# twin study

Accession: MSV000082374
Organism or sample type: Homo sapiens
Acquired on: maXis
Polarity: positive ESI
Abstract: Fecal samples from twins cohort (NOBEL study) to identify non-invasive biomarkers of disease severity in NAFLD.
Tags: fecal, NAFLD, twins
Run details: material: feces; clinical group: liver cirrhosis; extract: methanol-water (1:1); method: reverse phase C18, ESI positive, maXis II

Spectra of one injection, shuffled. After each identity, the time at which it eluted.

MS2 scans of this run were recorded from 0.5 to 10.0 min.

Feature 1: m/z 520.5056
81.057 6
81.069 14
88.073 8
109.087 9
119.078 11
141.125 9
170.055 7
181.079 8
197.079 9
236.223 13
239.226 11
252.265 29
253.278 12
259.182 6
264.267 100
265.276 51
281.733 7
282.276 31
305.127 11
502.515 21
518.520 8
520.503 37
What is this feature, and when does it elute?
Ion formula probably C34H66NO2+. Likely class: Sphingolipids. Confidence 0.89. Observed at 9.6 min.
Peaks:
- m/z 520.503 precursor
- m/z 264.267 C18H34N+
- m/z 81.069 C6H9+

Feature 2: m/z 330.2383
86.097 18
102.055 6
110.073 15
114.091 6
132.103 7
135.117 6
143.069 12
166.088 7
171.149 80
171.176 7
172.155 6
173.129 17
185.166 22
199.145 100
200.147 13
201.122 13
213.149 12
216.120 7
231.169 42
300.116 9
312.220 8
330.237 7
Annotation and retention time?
Ion C16H32N3O4+, likely [M+H]+ of C16H31N3O4; structure open. Confidence 0.95. Observed at 2.4 min.
Peaks:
- m/z 330.237 precursor
- m/z 231.169 C11H23N2O3+ (C5H9NO lost)
- m/z 213.149 C12H21O3+ (C4H11N3O lost)
- m/z 201.122 C9H17N2O3+ (C7H15NO lost)
- m/z 199.145 C10H19N2O2+ (C6H13NO2 lost)
- m/z 173.129 C8H17N2O2+ (C8H15NO2 lost)
- m/z 171.149 C9H19N2O+ (C7H13NO3 lost)
- m/z 143.069 C7H11O3+ (C9H21N3O lost)
- m/z 135.117 C10H15+ (C6H17N3O4 lost)
- m/z 114.091 C6H12NO+
- m/z 102.055 C4H8NO2+
- m/z 86.097 C5H12N+
Chance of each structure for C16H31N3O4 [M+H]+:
- Val-Val-Ile, CCC(C)C(NC(=O)C(NC(=O)C(N)C(C)C)C(C)C)C(=O)O (16%)
- Val-Val-Leu, CC(C)CC(NC(=O)C(NC(=O)C(N)C(C)C)C(C)C)C(=O)O (12%)
- something else (72%)

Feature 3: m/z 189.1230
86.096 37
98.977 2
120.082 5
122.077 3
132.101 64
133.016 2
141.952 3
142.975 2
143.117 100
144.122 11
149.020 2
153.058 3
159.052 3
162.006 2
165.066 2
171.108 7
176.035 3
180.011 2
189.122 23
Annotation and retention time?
[M+H]+ of Gly-Leu (C8H16N2O3); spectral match. CC(C)CC(NC(=O)CN)C(=O)O Regioisomers cannot be ruled out by MS2. Compound class: Carboxylic acids and derivatives. Observed at 0.6 min.
Peaks:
- m/z 189.122 precursor
- m/z 143.117 C7H15N2O+ (CH2O2 lost)
- m/z 132.101 C6H14NO2+ (C2H3NO lost)
- m/z 86.096 C5H12N+ (C3H5NO3 lost)

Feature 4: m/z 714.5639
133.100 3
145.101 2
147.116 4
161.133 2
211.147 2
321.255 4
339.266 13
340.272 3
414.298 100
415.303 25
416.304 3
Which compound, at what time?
Ion C44H76NO6+, likely [M+H]+ of C44H75NO6; structure open. Likely class: Steroids and steroid derivatives. Confidence 0.90. Observed at 9.2 min.
Peaks:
- m/z 414.298 C26H40NO3+
- m/z 339.266 C24H35O+
- m/z 321.255 C24H33+
Chance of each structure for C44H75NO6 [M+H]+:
- CCCCCCCCC=CCCCCCCCC(=O)OC1CCC2(C)C(CCC3C2CC(O)C2(C)C(C(C)CCC(=O)NCC(=O)O)CCC32)C1 (in silico) (14%)
- something else (86%)

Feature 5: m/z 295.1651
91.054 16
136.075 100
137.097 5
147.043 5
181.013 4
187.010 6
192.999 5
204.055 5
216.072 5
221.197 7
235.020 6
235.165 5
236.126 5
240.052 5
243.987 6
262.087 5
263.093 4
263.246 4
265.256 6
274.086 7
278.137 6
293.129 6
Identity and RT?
Ion C15H23N2O4+, likely [M+H]+ of C15H22N2O4; structure open. Likely class: Carboxylic acids and derivatives. Confidence 0.92. Observed at 2.0 min.
Peaks:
- m/z 278.137 C15H20NO4+ (NH3 lost)
- m/z 236.126 C13H18NO3+ (C2H5NO lost)
- m/z 137.097 C9H13O+ (C6H10N2O3 lost)
- m/z 136.075 C8H10NO+ (C7H13NO3 lost)
- m/z 91.054 C7H7+

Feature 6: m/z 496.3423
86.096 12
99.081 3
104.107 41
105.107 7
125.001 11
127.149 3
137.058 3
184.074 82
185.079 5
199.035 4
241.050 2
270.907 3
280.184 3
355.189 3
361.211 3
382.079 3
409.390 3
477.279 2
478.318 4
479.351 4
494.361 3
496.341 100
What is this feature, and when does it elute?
C24H50NO7P, [M+H]+: LPC 16:0 or an isomer (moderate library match). (lysophosphatidylcholine). Observed at 4.8 min.
Peaks:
- m/z 496.341 precursor
- m/z 184.074 C12H10NO+
- m/z 104.107 C5H14NO+
- m/z 86.096 C5H12N+

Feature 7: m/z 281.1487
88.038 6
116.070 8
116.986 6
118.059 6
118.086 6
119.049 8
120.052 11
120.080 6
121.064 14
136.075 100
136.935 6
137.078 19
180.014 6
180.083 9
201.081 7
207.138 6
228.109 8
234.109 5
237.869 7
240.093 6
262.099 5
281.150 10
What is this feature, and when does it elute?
Ion C14H21N2O4+, likely [M+H]+ of C14H20N2O4; structure open. Likely class: Carboxylic acids and derivatives. Confidence 0.98. Observed at 0.6 min.
Peaks:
- m/z 281.150 precursor
- m/z 207.138 C13H19O2+ (CH2N2O2 lost)
- m/z 136.075 C8H10NO+ (C6H11NO3 lost)
- m/z 121.064 C8H9O+ (C6H12N2O3 lost)
- m/z 120.080 C8H10N+ (C6H11NO4 lost)
- m/z 119.049 C8H7O+ (C6H14N2O3 lost)
- m/z 118.086 C5H12NO2+ (C9H9NO2 lost)
- m/z 116.070 C5H10NO2+ (C9H11NO2 lost)
- m/z 88.038 C3H6NO2+ (C11H15NO2 lost)
Chance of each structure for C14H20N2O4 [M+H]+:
- Tyrosyl-Valine, CC(C)C(NC(=O)C(N)Cc1ccc(O)cc1)C(=O)O (24%)
- something else (76%)

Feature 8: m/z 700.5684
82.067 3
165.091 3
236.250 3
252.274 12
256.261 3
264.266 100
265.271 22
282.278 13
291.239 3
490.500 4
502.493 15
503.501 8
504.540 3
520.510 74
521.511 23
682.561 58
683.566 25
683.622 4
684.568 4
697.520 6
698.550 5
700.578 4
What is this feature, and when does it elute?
[M+H]+ of HexCer 18:1;O2/16:0, C40H77NO8 (rule-based lipid annotation). Observed at 8.6 min.
Peaks:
- m/z 700.578 precursor
- m/z 682.561 C40H76NO7+ (H2O lost)
- m/z 520.510 C34H66NO2+ (C6H12O6 lost)
- m/z 282.278 C18H36NO+
- m/z 264.266 C18H34N+

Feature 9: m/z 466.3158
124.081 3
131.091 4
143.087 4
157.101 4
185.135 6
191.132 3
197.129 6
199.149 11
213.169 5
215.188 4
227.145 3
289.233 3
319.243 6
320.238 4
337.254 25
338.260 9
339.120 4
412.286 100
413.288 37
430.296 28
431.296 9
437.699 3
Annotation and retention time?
C26H43NO6, [M+H]+: glycocholic acid or an isomer (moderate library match). CC(CCC(=O)NCC(=O)O)C1CCC2C3C(O)CC4CC(O)CCC4(C)C3CC(O)C12C. Class: Lipids and lipid-like molecules > Steroids and steroid derivatives. Observed at 3.2 min.
Peaks:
- m/z 430.296 C26H40NO4+ (2 H2O lost)
- m/z 412.286 C26H38NO3+ (3 H2O lost)
- m/z 319.243 C24H31+ (C2H13NO6 lost)
- m/z 199.149 C15H19+
- m/z 157.101 C12H13+

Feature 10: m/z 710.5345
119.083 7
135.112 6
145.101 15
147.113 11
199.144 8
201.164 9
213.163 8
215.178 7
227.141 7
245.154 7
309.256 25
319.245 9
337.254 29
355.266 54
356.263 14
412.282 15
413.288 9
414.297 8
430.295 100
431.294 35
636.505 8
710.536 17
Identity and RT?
Ion C44H72NO6+, likely [M+H]+ of C44H71NO6; structure open. Likely class: Steroids and steroid derivatives. Confidence 0.93. Observed at 8.4 min.
Peaks:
- m/z 710.536 precursor
- m/z 430.295 C26H40NO4+
- m/z 414.297 C26H40NO3+
- m/z 413.288 C23H41O6+
- m/z 412.282 C26H38NO3+
- m/z 337.254 C24H33O+
- m/z 309.256 C23H33+
- m/z 245.154 C16H21O2+
- m/z 227.141 C16H19O+
- m/z 215.178 C16H23+
- m/z 213.163 C16H21+
- m/z 201.164 C15H21+
- m/z 145.101 C11H13+
Chance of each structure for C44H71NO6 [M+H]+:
- CCCCCC=CCC=CCCCCCCCC(=O)OC1CCC2(C)C(CCC3C2CC(=O)C2(C)C(C(C)CCC(=O)NCC(=O)O)CCC32)C1 (in silico) (17%)
- something else (83%)

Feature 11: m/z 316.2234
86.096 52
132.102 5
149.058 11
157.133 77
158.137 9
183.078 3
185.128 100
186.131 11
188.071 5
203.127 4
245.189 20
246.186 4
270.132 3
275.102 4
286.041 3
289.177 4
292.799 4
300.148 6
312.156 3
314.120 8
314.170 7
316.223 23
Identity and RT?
Ion C15H30N3O4+, likely [M+H]+ of C15H29N3O4; structure open. Confidence 0.95. Observed at 2.5 min.
Peaks:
- m/z 316.223 precursor
- m/z 245.189 C15H23N3+•
- m/z 203.127 C10H19O4+ (C5H11N3 lost)
- m/z 185.128 C9H17N2O2+ (C6H13NO2 lost)
- m/z 157.133 C8H17N2O+ (C7H13NO3 lost)
- m/z 149.058 C7H7N3O+•
- m/z 132.102 C6H14NO2+ (C9H16N2O2 lost)
- m/z 86.096 C5H12N+
Chance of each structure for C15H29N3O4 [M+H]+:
- Ala-Leu-Leu, CC(C)CC(NC(=O)C(CC(C)C)NC(=O)C(C)N)C(=O)O (7%)
- Ala-Ile-Leu, CCC(C)C(NC(=O)C(C)N)C(=O)NC(CC(C)C)C(=O)O (4%)
- Ala-Ile-Ile, CCC(C)C(NC(=O)C(NC(=O)C(C)N)C(C)CC)C(=O)O (4%)
- Ala-Leu-Ile, CCC(C)C(NC(=O)C(CC(C)C)NC(=O)C(C)N)C(=O)O (4%)
- something else (81%)

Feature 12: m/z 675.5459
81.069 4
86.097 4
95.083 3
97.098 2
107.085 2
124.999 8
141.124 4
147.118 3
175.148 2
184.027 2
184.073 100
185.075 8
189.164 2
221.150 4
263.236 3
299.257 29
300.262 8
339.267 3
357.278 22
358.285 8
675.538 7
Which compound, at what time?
Lipid: SM 32:1;O2 (C37H75N2O6P, [M+H]+). Sum composition; the individual chains are not resolved. Observed at 8.5 min.
Peaks:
- m/z 675.538 precursor
- m/z 357.278 C24H37O2+
- m/z 299.257 C18H35O3+
- m/z 184.073 C5H15NO4P+
- m/z 124.999 C2H6O4P+

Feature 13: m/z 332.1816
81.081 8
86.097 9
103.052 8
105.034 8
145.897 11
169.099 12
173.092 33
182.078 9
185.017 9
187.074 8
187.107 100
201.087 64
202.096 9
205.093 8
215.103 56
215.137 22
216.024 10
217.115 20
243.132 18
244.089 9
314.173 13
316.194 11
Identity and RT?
Composition C14H26N3O6+; not identified further. Confidence 0.91. Observed at 1.0 min.
Peaks:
- m/z 243.132 C11H19N2O4+ (C3H7NO2 lost)
- m/z 215.103 C9H15N2O4+ (C5H11NO2 lost)
- m/z 202.096 C11H12N3O+ (C3H14O5 lost)
- m/z 201.087 C8H13N2O4+ (C6H13NO2 lost)
- m/z 187.107 C8H15N2O3+ (C6H11NO3 lost)
- m/z 187.074 C12H11O2+ (C2H15N3O4 lost)
- m/z 173.092 C7H13N2O3+ (C7H13NO3 lost)
- m/z 86.097 C5H12N+
